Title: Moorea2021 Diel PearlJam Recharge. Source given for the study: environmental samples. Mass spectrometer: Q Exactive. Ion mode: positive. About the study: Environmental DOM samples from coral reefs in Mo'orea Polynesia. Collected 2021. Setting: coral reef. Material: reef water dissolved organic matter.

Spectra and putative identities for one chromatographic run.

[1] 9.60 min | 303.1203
81.0703 5 C6H9+
85.0649 7 C5H9O+
95.0855 5 C7H11+
109.1013 5 C8H13+
113.0601 4 C6H9O2+
115.0752 6 C6H11O2+
117.0549 13 C5H9O3+
285.1494 4
285.1853 9
303.1207 100 C15H20NaO5+ (precursor)
What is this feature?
Ion C15H20NaO5+, likely [M+Na]+ of C15H20O5; structure open.

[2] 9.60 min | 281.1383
89.0598 11 C4H9O2+
90.0632 5
95.0491 3
101.0598 65 C5H9O2+
105.0336 81 C7H5O+
151.0966 16 C6H15O4+
152.1001 10
163.0755 100 C10H11O2+
What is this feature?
Ion C15H21O5+, likely [M+H]+ of C15H20O5; structure open. Likely class: Benzene and substituted derivatives.

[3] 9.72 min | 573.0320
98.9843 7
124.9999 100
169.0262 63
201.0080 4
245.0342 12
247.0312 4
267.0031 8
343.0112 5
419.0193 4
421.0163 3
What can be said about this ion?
Unassigned.

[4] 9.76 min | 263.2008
95.0857 34 C7H11+
107.0857 31 C8H11+
119.0853 25 C9H11+
121.1013 27 C9H13+
133.1013 28 C10H13+
175.0579 35
189.0737 39
203.0876 27
245.1897 39 C17H25O+ (H2O lost)
263.2013 100 C17H27O2+ (precursor)
What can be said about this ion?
The ion is C17H27O2+.

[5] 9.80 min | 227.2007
95.0856 100 C7H11+
100.1121 67
107.0856 41 C8H11+
109.1013 99 C8H13+
121.1012 66 C9H13+
123.1169 46 C9H15+
135.1169 61
149.1327 64 C11H17+ (C3H10O2 lost)
151.1483 94 C11H19+ (C3H8O2 lost)
191.1796 77 C14H23+ (2 H2O lost)
What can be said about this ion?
Ion C14H27O2+, likely [M+H]+ of C14H26O2; structure open.

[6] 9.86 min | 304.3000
91.0543 38 C7H7+
212.2374 23 C14H30N+ (C7H8 lost)
229.1229 1
304.3000 100 C21H38N+ (precursor)
Best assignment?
The ion is C21H38N+.

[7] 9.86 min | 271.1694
81.0700 12 C6H9+
91.0543 20 C7H7+
183.1748 11
211.1123 31 C15H15O+ (C3H8O lost)
215.1433 13 C15H19O+ (C3H4O lost)
225.1637 21 C17H21+ (CH2O2 lost)
229.1593 22 C16H21O+ (C2H2O lost)
253.1224 24
253.1588 47 C18H21O+ (H2O lost)
271.1694 100 C18H23O2+ (precursor)
Identity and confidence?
The ion is C18H23O2+.

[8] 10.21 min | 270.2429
81.0702 63 C6H9+
95.0856 100 C7H11+
109.1012 57 C8H13+
121.1011 32 C9H13+
123.1167 33 C9H15+
207.2107 32 C15H27+ (CH5NO2 lost)
217.1959 54 C16H25+ (2 H2O + NH3 lost)
235.2065 61 C16H27O+ (H2O + NH3 lost)
242.2482 71 C15H32NO+ (CO lost)
270.2441 90 C16H32NO2+ (precursor)
What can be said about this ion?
The ion is C16H32NO2+.

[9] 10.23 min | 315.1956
95.0855 6
109.1012 6
187.1118 89 C13H15O+
199.1119 10 C14H15O+
213.1278 6 C15H17O+
227.1424 5 C16H19O+ (C4H8O2 lost)
269.1900 16 C19H25O+ (CH2O2 lost)
297.1849 19
297.3347 5
315.1956 100 C20H27O3+ (precursor)
Identity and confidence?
Tentative: 1,4a-dimethyl-9-oxo-7-propan-2-yl-3,4,10,10a-tetrahydro-2H-phenanthrene-1-carboxylic acid (C20H26O3, [M+H]+), CC(C)c1ccc2c(c1)C(=O)CC1C(C)(C(=O)O)CCCC21C, or a close isomer.

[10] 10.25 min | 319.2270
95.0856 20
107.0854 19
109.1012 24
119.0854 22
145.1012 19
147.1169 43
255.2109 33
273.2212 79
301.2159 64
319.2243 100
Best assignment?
Unknown.

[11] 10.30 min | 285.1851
183.1165 12 C14H15+
187.1123 16 C13H15O+ (C6H10O lost)
201.1281 10 C14H17O+ (C5H8O lost)
225.1635 18 C17H21+ (C2H4O2 lost)
227.1434 15 C16H19O+ (C3H6O lost)
239.1797 22 C18H23+ (CH2O2 lost)
240.2324 24
243.1749 37 C17H23O+ (C2H2O lost)
267.1744 33 C19H23O+ (H2O lost)
285.1839 100 C19H25O2+ (precursor)
What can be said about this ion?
The ion is C19H25O2+.

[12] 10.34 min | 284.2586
81.0701 99 C6H9+
83.0857 55 C6H11+
95.0856 77 C7H11+
109.1013 65 C8H13+
123.1169 63 C9H15+
141.1274 100 C9H17O+
231.2109 94 C17H27+ (2 H2O + NH3 lost)
249.2215 80 C17H29O+ (H2O + NH3 lost)
267.2322 54 C17H31O2+ (NH3 lost)
284.2618 81 C17H34NO2+ (precursor)
What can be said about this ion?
The ion is C17H34NO2+.

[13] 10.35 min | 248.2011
94.0653 8 C6H8N+
119.0487 5 C8H7O+
122.0965 3
124.0870 6
125.0904 4
136.0758 100 C8H10NO+
164.1076 5 C10H14NO+ (C6H12 lost)
207.1749 4
230.1628 13
248.2012 78 C16H26NO+ (precursor)
What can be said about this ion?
The ion is C16H26NO+.

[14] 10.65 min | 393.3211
83.0858 11 C6H11+
85.1014 75 C6H13+
87.0442 12 C4H7O2+
89.0598 100
99.1170 8 C7H15+
131.1068 9 C7H15O2+
133.0860 13
149.0235 15
185.1902 7 C12H25O+
229.2168 8 C14H29O2+
Which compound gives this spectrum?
Ion C21H45O6+, likely [M+H]+ of C21H44O6; structure open.

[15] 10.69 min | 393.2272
81.0700 11 C6H9+
85.1013 33 C6H13+
89.0598 39
95.0855 15 C7H11+
107.0856 8 C8H11+
109.1012 11 C8H13+
123.0804 8 C8H11O+
133.0862 15
149.0235 100 C8H5O3+
375.2728 10
Which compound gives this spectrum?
Ion C22H33O6+, likely [M+H]+ of C22H32O6; structure open.

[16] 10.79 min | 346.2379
81.0700 11 C6H9+
95.0855 15 C7H11+
149.1324 8 C11H17+
167.0856 100 C13H11+
311.2007 12 C21H27O2+ (H2O + NH3 lost)
328.2335 10
328.2711 10
329.2113 14 C21H29O3+ (NH3 lost)
329.2468 9
346.2421 15 C21H32NO3+ (precursor)
What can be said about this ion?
The ion is C21H32NO3+.
Possible structures for C21H28O3 [M+NH4]+ (probability): 0.19 CC(=O)Oc1ccc2c(c1)CCC1C2CCC2(C)C1CCC2(C)O; 0.06 COc1ccc2c(c1)CCC1C2CCC2(C)C(OC(C)=O)CCC12; 0.04 CC(=O)OC1CC23CCC4c5ccoc5CCC4(C)C2CCC1C3; 0.71 none of these

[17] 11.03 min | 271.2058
95.0858 3 C7H11+
109.1014 5 C8H13+
159.1170 4 C12H15+
175.1116 3 C12H15O+ (C7H12 lost)
183.1169 3 C14H15+ (C5H12O lost)
187.1119 21 C13H15O+ (C6H12 lost)
197.1330 3 C15H17+ (C4H10O lost)
215.1435 6 C15H19O+ (C4H8 lost)
253.1960 8 C19H25+ (H2O lost)
271.2059 100 C19H27O+ (precursor)
Identity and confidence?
The ion is C19H27O+.

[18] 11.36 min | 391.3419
85.1014 23 C6H13+
87.0444 9 C4H7O2+
89.0598 100
97.1012 4
131.1069 7 C7H15O2+
133.0859 11
149.0236 46
195.1224 15 C8H19O5+
257.2489 5
315.2903 4
What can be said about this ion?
Ion C22H47O5+, likely [M+H]+ of C22H46O5; structure open.
Possible structures for C22H46O5 [M+H]+ (probability): 0.13 CCCCCCCCCCCCOCCOCCOCC(C)OCC(C)O (in silico); 0.11 CCCCCCCCCCCCOCC(C)OCC(C)OCCOCCO; 0.76 none of these

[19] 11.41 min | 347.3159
83.0856 8 C6H11+
85.1014 100 C6H13+
87.0807 28 C5H11O+
89.0598 15
97.1012 15 C7H13+
99.1169 7 C7H15+
103.0756 36 C5H11O2+
111.1168 12 C8H15+
151.0962 14 C6H15O4+
271.2634 5 C17H35O2+ (C3H8O2 lost)
Best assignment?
The ion is C20H43O4+.
